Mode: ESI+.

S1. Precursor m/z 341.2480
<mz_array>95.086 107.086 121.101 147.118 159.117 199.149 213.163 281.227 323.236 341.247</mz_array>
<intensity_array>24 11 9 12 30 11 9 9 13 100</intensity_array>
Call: Tentative composition C23H33O2+. RT = 4.3 min.
Assigned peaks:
- m/z 95.086 C7H11+
- m/z 107.086 C8H11+
- m/z 121.101 C9H13+
- m/z 147.118 C11H15+
- m/z 159.117 C12H15+
- m/z 199.149 C15H19+
- m/z 281.227 C21H29+ (loss of C2H4O2)
- m/z 323.236 C23H31O+ (loss of H2O)
- m/z 341.247 C23H33O2+ precursor

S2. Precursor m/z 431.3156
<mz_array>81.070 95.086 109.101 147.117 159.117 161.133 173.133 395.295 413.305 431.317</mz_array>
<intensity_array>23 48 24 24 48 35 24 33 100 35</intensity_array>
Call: The ion is C27H43O4+. RT = 4.4 min.
Assigned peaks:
- m/z 81.070 C6H9+
- m/z 95.086 C7H11+
- m/z 109.101 C8H13+
- m/z 147.117 C11H15+
- m/z 159.117 C12H15+
- m/z 161.133 C12H17+
- m/z 173.133 C13H17+
- m/z 395.295 C27H39O2+ (loss of 2 H2O)
- m/z 413.305 C27H41O3+ (loss of H2O)
- m/z 431.317 C27H43O4+ precursor

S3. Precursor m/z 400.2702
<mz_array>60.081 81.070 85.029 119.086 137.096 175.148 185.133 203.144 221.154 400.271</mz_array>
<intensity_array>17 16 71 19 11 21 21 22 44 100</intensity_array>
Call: acylcarnitine; CAR 14:2;O2; C21H37NO6; [M+H]+. The places of the oxygens and of any double bond are not determined. RT = 4.3 min.
Assigned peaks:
- m/z 60.081 C3H10N+
- m/z 81.070 C6H9+
- m/z 85.029 C4H5O2+
- m/z 119.086 C9H11+
- m/z 137.096 C9H13O+
- m/z 175.148 C13H19+
- m/z 185.133 C14H17+
- m/z 203.144 C14H19O+
- m/z 221.154 C14H21O2+
- m/z 400.271 C21H38NO6+ precursor

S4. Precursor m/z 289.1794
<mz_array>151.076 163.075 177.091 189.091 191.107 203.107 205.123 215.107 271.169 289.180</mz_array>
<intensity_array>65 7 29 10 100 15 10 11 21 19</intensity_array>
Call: The ion is C18H25O3+. RT = 4.3 min.
Assigned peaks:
- m/z 151.076 C9H11O2+
- m/z 163.075 C10H11O2+
- m/z 177.091 C11H13O2+
- m/z 189.091 C12H13O2+
- m/z 191.107 C12H15O2+ (loss of C6H10O)
- m/z 203.107 C13H15O2+ (loss of C5H10O)
- m/z 205.123 C13H17O2+ (loss of C5H8O)
- m/z 215.107 C14H15O2+ (loss of C4H10O)
- m/z 271.169 C18H23O2+ (loss of H2O)
- m/z 289.180 C18H25O3+ precursor

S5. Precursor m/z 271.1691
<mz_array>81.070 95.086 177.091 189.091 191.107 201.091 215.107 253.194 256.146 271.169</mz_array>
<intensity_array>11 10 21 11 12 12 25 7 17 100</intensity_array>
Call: The ion is C18H23O2+. May be an in-source fragment of S4. RT = 4.3 min.
Assigned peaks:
- m/z 81.070 C6H9+
- m/z 95.086 C7H11+
- m/z 177.091 C11H13O2+ (loss of C7H10)
- m/z 189.091 C12H13O2+ (loss of C6H10)
- m/z 191.107 C12H15O2+ (loss of C6H8)
- m/z 201.091 C13H13O2+ (loss of C5H10)
- m/z 215.107 C14H15O2+ (loss of C4H8)
- m/z 256.146 C17H20O2+•
- m/z 271.169 C18H23O2+ precursor

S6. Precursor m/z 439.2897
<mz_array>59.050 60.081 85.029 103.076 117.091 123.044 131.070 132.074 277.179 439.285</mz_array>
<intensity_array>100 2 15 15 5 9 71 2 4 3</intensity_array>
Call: Ion C21H43O9+, likely [M+H]+ of C21H42O9; structure open. RT = 4.2 min.
Assigned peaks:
- m/z 59.050 C3H7O+
- m/z 85.029 C4H5O2+
- m/z 103.076 C5H11O2+
- m/z 117.091 C6H13O2+
- m/z 123.044 C7H7O2+
- m/z 131.070 C6H11O3+
Chance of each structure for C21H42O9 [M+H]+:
- CC(O)COC(C)COC(C)COC(C)COC(C)COC(C)COC(C)C(=O)O (in silico), p=0.17
- CC(O)COC(C)COC(C)COC(C)COC(C)COC(C)COCCC(=O)O, p=0.08
- other, p=0.75

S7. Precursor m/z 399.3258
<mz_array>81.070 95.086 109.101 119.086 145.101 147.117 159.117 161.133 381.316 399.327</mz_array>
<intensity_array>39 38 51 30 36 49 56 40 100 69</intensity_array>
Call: The ion is C27H43O2+. Likely class: Steroids and steroid derivatives. RT = 4.4 min.
Assigned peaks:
- m/z 81.070 C6H9+
- m/z 95.086 C7H11+
- m/z 109.101 C8H13+
- m/z 119.086 C9H11+
- m/z 145.101 C11H13+
- m/z 147.117 C11H15+
- m/z 159.117 C12H15+
- m/z 161.133 C12H17+
- m/z 381.316 C27H41O+ (loss of H2O)
- m/z 399.327 C27H43O2+ precursor

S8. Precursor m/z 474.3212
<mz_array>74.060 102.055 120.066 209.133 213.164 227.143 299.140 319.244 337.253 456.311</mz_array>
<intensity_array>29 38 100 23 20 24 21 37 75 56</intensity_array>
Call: The ion is C28H44NO5+. RT = 4.5 min.
Assigned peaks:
- m/z 74.060 C3H8NO+
- m/z 102.055 C4H8NO2+
- m/z 120.066 C4H10NO3+
- m/z 209.133 C16H17+
- m/z 213.164 C16H21+
- m/z 227.143 C16H19O+
- m/z 337.253 C24H33O+
- m/z 456.311 C28H42NO4+ (loss of H2O)

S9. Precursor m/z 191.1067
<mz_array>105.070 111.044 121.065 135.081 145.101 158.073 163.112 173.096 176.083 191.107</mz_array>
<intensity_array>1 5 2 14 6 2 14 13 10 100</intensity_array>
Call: The ion is C12H15O2+. RT = 4.2 min.
Assigned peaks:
- m/z 105.070 C8H9+ (loss of C4H6O2)
- m/z 111.044 C6H7O2+ (loss of C6H8)
- m/z 121.065 C8H9O+ (loss of C4H6O)
- m/z 135.081 C9H11O+ (loss of C3H4O)
- m/z 145.101 C11H13+ (loss of CH2O2)
- m/z 158.073 C11H10O+•
- m/z 163.112 C11H15O+ (loss of CO)
- m/z 173.096 C12H13O+ (loss of H2O)
- m/z 176.083 C11H12O2+•
- m/z 191.107 C12H15O2+ precursor

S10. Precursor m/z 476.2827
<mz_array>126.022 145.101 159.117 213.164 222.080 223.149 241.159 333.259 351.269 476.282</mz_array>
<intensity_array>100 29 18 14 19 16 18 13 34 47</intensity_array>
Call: Level 3: related to the [M+H-2H2O]+ ion of (((7a,12b)-7,12-dihydroxy-24-oxocholan-24-yl)amino)ethanesulfonic acid, CC(CCC(=O)NCCS(=O)(=O)O)C1CCC2C3C(O)CC4CCCCC4(C)C3CC(O)C12C, with +C (+12.0000 Da). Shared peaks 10, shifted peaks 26. Ion formula C27H42NO4S+. The scaffold is a hypothesis. RT = 4.4 min.
Assigned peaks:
- m/z 126.022 C2H8NO3S+
- m/z 145.101 C11H13+
- m/z 159.117 C12H15+
- m/z 213.164 C16H21+
- m/z 223.149 C17H19+
- m/z 241.159 C17H21O+
- m/z 333.259 C25H33+
- m/z 351.269 C25H35O+
- m/z 476.282 C27H42NO4S+ precursor

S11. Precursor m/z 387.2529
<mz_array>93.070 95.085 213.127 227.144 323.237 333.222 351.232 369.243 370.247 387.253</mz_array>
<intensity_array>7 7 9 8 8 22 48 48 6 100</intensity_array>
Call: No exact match. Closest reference: 3alpha,6beta,7beta,12alpha-Tetrahydroxy-5beta-cholan-24-oic Acid, CC(CCC(=O)O)C1CCC2C3C(O)C(O)C4CC(O)CCC4(C)C3CC(O)C12C ([M+H-2H2O]+ 389.2686), shifted by -2.0157 (-H2). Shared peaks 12, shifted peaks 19. Ion formula C24H35O4+. Treat the relationship as a lead only. RT = 4.4 min.
Assigned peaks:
- m/z 93.070 C7H9+
- m/z 95.085 C7H11+
- m/z 213.127 C15H17O+
- m/z 227.144 C16H19O+
- m/z 323.237 C23H31O+ (loss of CH2O2 + H2O)
- m/z 333.222 C24H29O+ (loss of 3 H2O)
- m/z 351.232 C24H31O2+ (loss of 2 H2O)
- m/z 369.243 C24H33O3+ (loss of H2O)
- m/z 387.253 C24H35O4+ precursor

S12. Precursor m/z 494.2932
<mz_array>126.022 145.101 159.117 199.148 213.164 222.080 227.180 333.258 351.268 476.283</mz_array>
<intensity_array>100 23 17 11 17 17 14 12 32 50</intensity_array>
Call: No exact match. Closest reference: Taurocholic acid, CC(CCC(=O)NCCS(=O)(=O)O)C1CCC2C3C(O)CC4CC(O)CCC4(C)C3CC(O)C12C ([M+H-2H2O]+ 480.2778), shifted by +14.0157 (+CH2). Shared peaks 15, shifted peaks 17. That gives C27H44NO5S+. Likely change: one more CH2 (methylated form or homolog). The scaffold is a hypothesis. RT = 4.4 min.
Assigned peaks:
- m/z 126.022 C2H8NO3S+
- m/z 145.101 C11H13+
- m/z 159.117 C12H15+
- m/z 199.148 C15H19+
- m/z 213.164 C16H21+
- m/z 222.080 C8H16NO4S+
- m/z 227.180 C17H23+
- m/z 333.258 C25H33+
- m/z 351.268 C25H35O+
- m/z 476.283 C27H42NO4S+ (loss of H2O)

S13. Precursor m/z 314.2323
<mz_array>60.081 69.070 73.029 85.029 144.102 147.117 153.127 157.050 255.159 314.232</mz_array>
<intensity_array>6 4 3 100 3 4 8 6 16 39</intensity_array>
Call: acylcarnitine; CAR 10:1; C17H31NO4; [M+H]+. RT = 4.3 min.
Assigned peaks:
- m/z 60.081 C3H10N+
- m/z 69.070 C5H9+
- m/z 85.029 C4H5O2+
- m/z 153.127 C10H17O+
- m/z 157.050 C7H9O4+
- m/z 255.159 C14H23O4+ (loss of C3H9N)
- m/z 314.232 C17H32NO4+ precursor

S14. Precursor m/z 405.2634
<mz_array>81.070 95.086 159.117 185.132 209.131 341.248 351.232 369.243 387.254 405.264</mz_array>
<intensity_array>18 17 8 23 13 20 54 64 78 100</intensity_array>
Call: The ion is C24H37O5+. Likely class: Steroids and steroid derivatives. RT = 4.3 min.
Assigned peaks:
- m/z 81.070 C6H9+
- m/z 95.086 C7H11+
- m/z 159.117 C12H15+
- m/z 185.132 C14H17+
- m/z 341.248 C23H33O2+ (loss of CH2O2 + H2O)
- m/z 351.232 C24H31O2+ (loss of 3 H2O)
- m/z 369.243 C24H33O3+ (loss of 2 H2O)
- m/z 387.254 C24H35O4+ (loss of H2O)
- m/z 405.264 C24H37O5+ precursor

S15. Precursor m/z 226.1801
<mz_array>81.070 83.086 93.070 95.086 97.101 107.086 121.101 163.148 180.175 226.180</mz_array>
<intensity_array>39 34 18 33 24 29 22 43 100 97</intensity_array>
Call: The ion is C13H24NO2+. RT = 4.3 min.
Assigned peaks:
- m/z 81.070 C6H9+
- m/z 83.086 C6H11+
- m/z 93.070 C7H9+
- m/z 95.086 C7H11+
- m/z 97.101 C7H13+
- m/z 107.086 C8H11+
- m/z 121.101 C9H13+
- m/z 163.148 C12H19+ (loss of CH5NO2)
- m/z 180.175 C12H22N+ (loss of CH2O2)
- m/z 226.180 C13H24NO2+ precursor
Chance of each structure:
- 13-amino-13-oxotridecanoic acid, NC(=O)CCCCCCCCCCCC(=O)O as [M+H-H2O]+ (in silico), p=0.09
- azacyclotetradecane-2,14-dione, O=C1CCCCCCCCCCCC(=O)N1 as [M+H]+, p=0.03
- 12-(methylamino)-12-oxododecanoic acid, CNC(=O)CCCCCCCCCCC(=O)O as [M+H-H2O]+, p=0.03
- other, p=0.85

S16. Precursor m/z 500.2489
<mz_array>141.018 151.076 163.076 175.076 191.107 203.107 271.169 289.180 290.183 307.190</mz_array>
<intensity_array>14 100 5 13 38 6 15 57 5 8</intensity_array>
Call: Ion C24H38NO10+, likely [M+NH4]+ of C24H34O10; structure open. RT = 4.3 min.
Assigned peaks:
- m/z 141.018 C6H5O4+
- m/z 151.076 C9H11O2+
- m/z 163.076 C10H11O2+
- m/z 175.076 C11H11O2+
- m/z 191.107 C12H15O2+
- m/z 203.107 C13H15O2+
- m/z 271.169 C18H23O2+
- m/z 289.180 C18H25O3+
- m/z 307.190 C18H27O4+

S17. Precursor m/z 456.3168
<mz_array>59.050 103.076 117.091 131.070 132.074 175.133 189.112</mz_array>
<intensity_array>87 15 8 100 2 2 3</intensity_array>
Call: Ion C21H46NO9+, likely [M+NH4]+ of C21H42O9; structure open. RT = 4.2 min.
Assigned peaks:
- m/z 59.050 C3H7O+
- m/z 103.076 C5H11O2+
- m/z 117.091 C6H13O2+
- m/z 131.070 C6H11O3+
Chance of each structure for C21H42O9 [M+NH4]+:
- CC(O)COC(C)COC(C)COC(C)COC(C)COC(C)COC(C)C(=O)O (in silico), p=0.15
- CC(O)COC(C)COC(C)COC(C)COC(C)COC(C)COCCC(=O)O, p=0.05
- other, p=0.80

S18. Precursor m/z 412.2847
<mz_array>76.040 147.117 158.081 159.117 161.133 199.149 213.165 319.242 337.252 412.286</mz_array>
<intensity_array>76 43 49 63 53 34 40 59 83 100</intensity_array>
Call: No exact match. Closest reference: Glycoursodeoxycholic acid, CC(CCC(=O)NCC(=O)O)C1CCC2C3C(O)CC4CC(O)CCC4(C)C3CCC12C ([M+H-2H2O]+ 414.3003), shifted by -2.0157 (-H2). (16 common, 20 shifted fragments) That gives C26H38NO3+. The scaffold is a hypothesis. RT = 4.2 min.
Assigned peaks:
- m/z 76.040 C2H6NO2+
- m/z 147.117 C11H15+
- m/z 158.081 C7H12NO3+
- m/z 159.117 C12H15+
- m/z 161.133 C12H17+
- m/z 199.149 C15H19+
- m/z 213.165 C16H21+
- m/z 319.242 C24H31+ (loss of C2H7NO3)
- m/z 337.252 C24H33O+ (loss of C2H5NO2)
- m/z 412.286 C26H38NO3+ precursor

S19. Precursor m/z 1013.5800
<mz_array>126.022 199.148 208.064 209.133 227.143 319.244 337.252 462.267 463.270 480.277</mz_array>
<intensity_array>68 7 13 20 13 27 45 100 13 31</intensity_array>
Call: The ion is C52H89N2O13S2+. This ion alone may not settle the call. RT = 4.3 min.
Assigned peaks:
- m/z 126.022 C2H8NO3S+
- m/z 199.148 C15H19+
- m/z 208.064 C7H14NO4S+
- m/z 227.143 C16H19O+
- m/z 462.267 C26H40NO4S+

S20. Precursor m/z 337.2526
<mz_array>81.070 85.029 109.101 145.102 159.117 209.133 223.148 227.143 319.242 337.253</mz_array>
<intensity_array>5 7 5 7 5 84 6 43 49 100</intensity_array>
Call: Tentative composition C24H33O+. RT = 4.4 min.
Assigned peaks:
- m/z 81.070 C6H9+
- m/z 109.101 C8H13+
- m/z 145.102 C11H13+
- m/z 159.117 C12H15+
- m/z 209.133 C16H17+
- m/z 223.148 C17H19+
- m/z 227.143 C16H19O+
- m/z 319.242 C24H31+ (loss of H2O)
- m/z 337.253 C24H33O+ precursor

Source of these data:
Organism: Mus musculus
Instrument: Q Exactive
This injection: extract: methanol-water (1:1); material: gallbladder; method: reverse phase C18, positive ESI, Q Exactive
Project: ABX 3D Mouse Plates 1-16
